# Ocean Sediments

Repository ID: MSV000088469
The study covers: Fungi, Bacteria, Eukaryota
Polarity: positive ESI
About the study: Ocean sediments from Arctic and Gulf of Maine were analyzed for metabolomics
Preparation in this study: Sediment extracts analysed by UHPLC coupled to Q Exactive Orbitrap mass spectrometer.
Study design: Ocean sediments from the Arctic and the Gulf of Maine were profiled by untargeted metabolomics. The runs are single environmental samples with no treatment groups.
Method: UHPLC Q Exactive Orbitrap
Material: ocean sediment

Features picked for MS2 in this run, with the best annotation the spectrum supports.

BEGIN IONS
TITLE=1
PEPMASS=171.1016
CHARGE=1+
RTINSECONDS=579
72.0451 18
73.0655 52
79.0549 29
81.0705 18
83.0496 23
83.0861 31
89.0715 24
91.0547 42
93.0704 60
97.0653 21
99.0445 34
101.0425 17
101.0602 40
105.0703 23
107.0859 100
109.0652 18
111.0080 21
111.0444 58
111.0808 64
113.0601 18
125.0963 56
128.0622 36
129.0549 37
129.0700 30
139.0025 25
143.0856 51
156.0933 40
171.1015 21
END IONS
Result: The ion is C9H15O3+. Estimated probability 0.99.
Peak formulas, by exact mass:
  73.0655 C4H9O+ loss of C5H6O2
  79.0549 C6H7+ loss of C3H8O3
  81.0705 C6H9+ loss of C3H6O3
  83.0496 C5H7O+ loss of C4H8O2
  83.0861 C6H11+ loss of C3H4O3
  91.0547 C7H7+ loss of C2H8O3
  93.0704 C7H9+ loss of C2H6O3
  97.0653 C6H9O+ loss of C3H6O2
  99.0445 C5H7O2+ loss of C4H8O
  101.0602 C5H9O2+ loss of C4H6O
  105.0703 C8H9+ loss of CH6O3
  107.0859 C8H11+ loss of CH2O2 + H2O
  109.0652 C7H9O+ loss of C2H6O2
  111.0444 C6H7O2+ loss of C3H8O
  111.0808 C7H11O+ loss of C2H4O2
  113.0601 C6H9O2+ loss of C3H6O
  125.0963 C8H13O+ loss of CH2O2
  129.0549 C6H9O3+ loss of C3H6
  171.1015 C9H15O3+ precursor

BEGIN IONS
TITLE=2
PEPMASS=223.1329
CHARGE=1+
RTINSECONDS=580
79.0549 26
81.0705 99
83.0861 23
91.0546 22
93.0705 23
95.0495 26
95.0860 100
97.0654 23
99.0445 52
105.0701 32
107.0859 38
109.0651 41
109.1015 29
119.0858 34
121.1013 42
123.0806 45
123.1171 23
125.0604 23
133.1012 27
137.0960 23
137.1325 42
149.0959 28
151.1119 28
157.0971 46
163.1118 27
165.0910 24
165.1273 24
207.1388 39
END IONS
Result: The ion is C13H19O3+. Estimated probability 1.00.
Peak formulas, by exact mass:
  79.0549 C6H7+
  81.0705 C6H9+
  83.0861 C6H11+
  91.0546 C7H7+
  93.0705 C7H9+
  95.0495 C6H7O+
  95.0860 C7H11+
  97.0654 C6H9O+
  99.0445 C5H7O2+
  105.0701 C8H9+
  107.0859 C8H11+
  109.0651 C7H9O+
  109.1015 C8H13+
  119.0858 C9H11+
  121.1013 C9H13+
  123.0806 C8H11O+
  123.1171 C9H15+
  125.0604 C7H9O2+ loss of C6H10O
  133.1012 C10H13+ loss of C3H6O3
  137.0960 C9H13O+ loss of C4H6O2
  137.1325 C10H17+ loss of C3H2O3
  149.0959 C10H13O+ loss of C3H6O2
  151.1119 C10H15O+ loss of C3H4O2
  163.1118 C11H15O+ loss of C2H4O2
  165.0910 C10H13O2+ loss of C3H6O
  165.1273 C11H17O+ loss of C2H2O2

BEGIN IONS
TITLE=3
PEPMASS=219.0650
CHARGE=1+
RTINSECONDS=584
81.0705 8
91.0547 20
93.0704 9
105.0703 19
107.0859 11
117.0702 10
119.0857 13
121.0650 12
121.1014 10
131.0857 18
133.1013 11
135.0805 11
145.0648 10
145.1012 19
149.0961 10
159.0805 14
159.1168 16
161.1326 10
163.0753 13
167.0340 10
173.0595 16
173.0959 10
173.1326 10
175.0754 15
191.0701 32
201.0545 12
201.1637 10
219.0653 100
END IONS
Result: The ion is C12H11O4+. Estimated probability 0.93.
Peak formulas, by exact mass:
  91.0547 C7H7+
  105.0703 C8H9+
  117.0702 C9H9+
  119.0857 C9H11+ loss of C3O4
  121.0650 C8H9O+ loss of C4H2O3
  131.0857 C10H11+ loss of C2O4
  135.0805 C9H11O+ loss of C3O3
  145.0648 C10H9O+ loss of C2H2O3
  163.0753 C10H11O2+ loss of C2O2
  167.0340 C8H7O4+ loss of C4H4
  173.0595 C11H9O2+ loss of CH2O2
  175.0754 C11H11O2+ loss of CO2
  191.0701 C11H11O3+ loss of CO
  201.0545 C12H9O3+ loss of H2O
  219.0653 C12H11O4+ precursor

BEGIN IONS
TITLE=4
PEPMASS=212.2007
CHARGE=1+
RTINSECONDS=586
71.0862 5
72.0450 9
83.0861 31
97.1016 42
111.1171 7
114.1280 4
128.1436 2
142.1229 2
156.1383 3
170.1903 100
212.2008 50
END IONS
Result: Likely formula C13H25NO ([M+H]+, ion C13H26NO+). Estimated probability 0.92.
Chance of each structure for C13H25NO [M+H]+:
  N-undec-10-enylacetamide, C=CCCCCCCCCCNC(C)=O: 0.45
  something else: 0.55
Peak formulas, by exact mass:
  71.0862 C5H11+
  72.0450 C3H6NO+
  83.0861 C6H11+
  97.1016 C7H13+
  111.1171 C8H15+
  170.1903 C11H24N+ loss of C2H2O
  212.2008 C13H26NO+ precursor

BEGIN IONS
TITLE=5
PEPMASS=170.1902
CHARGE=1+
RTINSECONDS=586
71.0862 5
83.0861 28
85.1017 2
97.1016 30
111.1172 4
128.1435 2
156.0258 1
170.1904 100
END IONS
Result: The ion is C11H24N+. Estimated probability 1.00.
Peak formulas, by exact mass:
  71.0862 C5H11+ loss of C6H13N
  83.0861 C6H11+ loss of C5H13N
  85.1017 C6H13+ loss of C5H11N
  97.1016 C7H13+ loss of C4H11N
  111.1172 C8H15+ loss of C3H9N
  128.1435 C8H18N+ loss of C3H6
  170.1904 C11H24N+ precursor

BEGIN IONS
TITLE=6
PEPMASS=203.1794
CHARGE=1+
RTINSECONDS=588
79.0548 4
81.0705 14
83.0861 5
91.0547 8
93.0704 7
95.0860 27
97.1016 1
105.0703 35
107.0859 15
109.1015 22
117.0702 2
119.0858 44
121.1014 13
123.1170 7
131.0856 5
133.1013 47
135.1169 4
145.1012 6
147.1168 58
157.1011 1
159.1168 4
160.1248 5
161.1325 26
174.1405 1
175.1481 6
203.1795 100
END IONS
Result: The ion is C15H23+. Estimated probability 1.00.
Peak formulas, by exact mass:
  79.0548 C6H7+
  81.0705 C6H9+
  83.0861 C6H11+
  91.0547 C7H7+
  93.0704 C7H9+
  95.0860 C7H11+
  105.0703 C8H9+ loss of C7H14
  107.0859 C8H11+ loss of C7H12
  109.1015 C8H13+ loss of C7H10
  119.0858 C9H11+ loss of C6H12
  121.1014 C9H13+ loss of C6H10
  123.1170 C9H15+ loss of C6H8
  131.0856 C10H11+ loss of C5H12
  133.1013 C10H13+ loss of C5H10
  135.1169 C10H15+ loss of C5H8
  145.1012 C11H13+ loss of C4H10
  147.1168 C11H15+ loss of C4H8
  159.1168 C12H15+ loss of C3H8
  161.1325 C12H17+ loss of C3H6
  175.1481 C13H19+ loss of C2H4
  203.1795 C15H23+ precursor

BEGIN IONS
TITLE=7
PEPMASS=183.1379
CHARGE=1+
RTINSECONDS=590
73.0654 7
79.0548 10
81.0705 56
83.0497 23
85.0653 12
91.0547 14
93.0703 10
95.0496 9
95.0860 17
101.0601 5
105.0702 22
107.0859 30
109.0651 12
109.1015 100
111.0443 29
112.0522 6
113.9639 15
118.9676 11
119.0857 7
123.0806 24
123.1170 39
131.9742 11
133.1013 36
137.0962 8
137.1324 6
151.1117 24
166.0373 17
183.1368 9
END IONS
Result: Likely formula C11H18O2 ([M+H]+, ion C11H19O2+). Estimated probability 0.86.
Peak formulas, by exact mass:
  73.0654 C4H9O+
  79.0548 C6H7+
  81.0705 C6H9+
  83.0497 C5H7O+
  85.0653 C5H9O+ loss of C6H10O
  91.0547 C7H7+ loss of C4H12O2
  93.0703 C7H9+ loss of C4H10O2
  95.0496 C6H7O+ loss of C5H12O
  95.0860 C7H11+ loss of C4H8O2
  101.0601 C5H9O2+ loss of C6H10
  105.0702 C8H9+ loss of C3H10O2
  107.0859 C8H11+ loss of C3H8O2
  109.0651 C7H9O+ loss of C4H10O
  109.1015 C8H13+ loss of C3H6O2
  111.0443 C6H7O2+ loss of C5H12
  119.0857 C9H11+ loss of C2H8O2
  123.0806 C8H11O+ loss of C3H8O
  123.1170 C9H15+ loss of C2H4O2
  133.1013 C10H13+ loss of CH6O2
  137.0962 C9H13O+ loss of C2H6O
  137.1324 C10H17+ loss of CH2O2
  151.1117 C10H15O+ loss of CH4O
  183.1368 C11H19O2+ precursor

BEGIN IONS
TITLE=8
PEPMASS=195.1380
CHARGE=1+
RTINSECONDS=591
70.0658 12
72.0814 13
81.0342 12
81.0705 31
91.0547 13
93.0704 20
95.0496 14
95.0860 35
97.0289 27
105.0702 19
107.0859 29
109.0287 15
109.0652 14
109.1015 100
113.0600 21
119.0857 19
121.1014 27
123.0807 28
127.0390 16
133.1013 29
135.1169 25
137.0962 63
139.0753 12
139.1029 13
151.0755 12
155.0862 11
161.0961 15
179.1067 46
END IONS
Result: Precursor ion composition C12H19O2+; no structure assigned.
Peak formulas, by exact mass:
  81.0342 C5H5O+
  81.0705 C6H9+
  91.0547 C7H7+
  93.0704 C7H9+
  95.0496 C6H7O+
  95.0860 C7H11+
  97.0289 C5H5O2+ loss of C7H14
  105.0702 C8H9+ loss of C4H10O2
  107.0859 C8H11+ loss of C4H8O2
  109.0287 C6H5O2+ loss of C6H14
  109.0652 C7H9O+ loss of C5H10O
  109.1015 C8H13+ loss of C4H6O2
  113.0600 C6H9O2+ loss of C6H10
  119.0857 C9H11+ loss of C3H8O2
  121.1014 C9H13+ loss of C3H6O2
  123.0807 C8H11O+ loss of C4H8O
  133.1013 C10H13+ loss of C2H6O2
  135.1169 C10H15+ loss of C2H4O2
  137.0962 C9H13O+ loss of C3H6O
  139.0753 C8H11O2+ loss of C4H8
  151.0755 C9H11O2+ loss of C3H8
  161.0961 C11H13O+ loss of CH6O
  179.1067 C11H15O2+ loss of CH4

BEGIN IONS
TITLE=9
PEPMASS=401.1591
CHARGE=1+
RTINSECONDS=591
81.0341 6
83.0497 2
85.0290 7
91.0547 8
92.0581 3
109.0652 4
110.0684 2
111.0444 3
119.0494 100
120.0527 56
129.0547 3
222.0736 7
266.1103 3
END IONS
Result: Likely formula C22H24O7 ([M+H]+, ion C22H25O7+). Class: Benzene and substituted derivatives. Estimated probability 0.92.
Peak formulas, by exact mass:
  81.0341 C5H5O+
  85.0290 C4H5O2+
  91.0547 C7H7+
  109.0652 C7H9O+
  119.0494 C8H7O+

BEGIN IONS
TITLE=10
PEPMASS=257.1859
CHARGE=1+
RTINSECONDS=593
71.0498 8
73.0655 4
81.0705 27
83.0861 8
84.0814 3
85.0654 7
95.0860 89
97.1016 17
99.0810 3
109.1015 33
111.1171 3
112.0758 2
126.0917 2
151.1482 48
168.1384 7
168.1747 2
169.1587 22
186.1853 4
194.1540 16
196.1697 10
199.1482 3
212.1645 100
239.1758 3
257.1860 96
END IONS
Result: Likely formula C13H24N2O3 ([M+H]+, ion C13H25N2O3+). Class: Carboxylic acids and derivatives. Estimated probability 0.96.
Peak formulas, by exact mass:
  71.0498 C4H7O+
  73.0655 C4H9O+
  81.0705 C6H9+
  83.0861 C6H11+
  85.0654 C5H9O+
  95.0860 C7H11+
  97.1016 C7H13+
  109.1015 C8H13+
  151.1482 C11H19+
  168.1384 C10H18NO+ loss of C3H7NO2
  169.1587 C11H21O+ loss of C2H4N2O2
  186.1853 C11H24NO+ loss of C2HNO2
  194.1540 C12H20NO+ loss of CH5NO2
  196.1697 C12H22NO+ loss of CH3NO2
  212.1645 C12H22NO2+ loss of CH3NO
  257.1860 C13H25N2O3+ precursor

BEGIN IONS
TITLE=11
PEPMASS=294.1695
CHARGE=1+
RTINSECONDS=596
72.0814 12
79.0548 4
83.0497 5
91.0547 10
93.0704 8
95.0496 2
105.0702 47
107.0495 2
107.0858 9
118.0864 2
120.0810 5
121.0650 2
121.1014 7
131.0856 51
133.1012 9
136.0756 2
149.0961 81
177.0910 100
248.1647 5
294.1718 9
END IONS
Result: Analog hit: C-7-methyl substituted CFA-Ile | CCC(C)C(NC(=O)C1=CC(C)CC2C(=O)CCC12)C(=O)O | [M+H]+ | delta -14.0157 | -CH2. So [M+H]+ of C16H23NO4. Likely change: one CH2 fewer (demethylated form or lower homolog).
Peak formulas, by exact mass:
  72.0814 C4H10N+
  79.0548 C6H7+
  83.0497 C5H7O+
  91.0547 C7H7+
  93.0704 C7H9+
  95.0496 C6H7O+
  105.0702 C8H9+
  107.0495 C7H7O+
  107.0858 C8H11+
  118.0864 C5H12NO2+
  121.0650 C8H9O+
  121.1014 C9H13+
  131.0856 C10H11+
  133.1012 C10H13+
  149.0961 C10H13O+
  177.0910 C11H13O2+
  248.1647 C15H22NO2+ loss of CH2O2
  294.1718 C16H24NO4+ precursor

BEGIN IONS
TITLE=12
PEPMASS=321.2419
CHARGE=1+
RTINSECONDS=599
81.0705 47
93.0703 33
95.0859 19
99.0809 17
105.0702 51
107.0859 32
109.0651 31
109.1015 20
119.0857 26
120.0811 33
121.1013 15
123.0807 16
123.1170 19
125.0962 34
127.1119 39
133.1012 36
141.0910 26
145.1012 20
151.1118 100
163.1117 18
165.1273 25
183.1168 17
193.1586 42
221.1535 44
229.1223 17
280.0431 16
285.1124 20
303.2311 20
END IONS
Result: Level 4: C20H33O3+.
Peak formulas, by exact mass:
  81.0705 C6H9+
  93.0703 C7H9+
  95.0859 C7H11+
  99.0809 C6H11O+
  105.0702 C8H9+
  107.0859 C8H11+
  109.0651 C7H9O+
  109.1015 C8H13+
  119.0857 C9H11+
  121.1013 C9H13+
  123.0807 C8H11O+
  123.1170 C9H15+
  125.0962 C8H13O+
  127.1119 C8H15O+
  133.1012 C10H13+
  141.0910 C8H13O2+
  145.1012 C11H13+
  151.1118 C10H15O+
  163.1117 C11H15O+
  165.1273 C11H17O+
  193.1586 C13H21O+
  221.1535 C14H21O2+
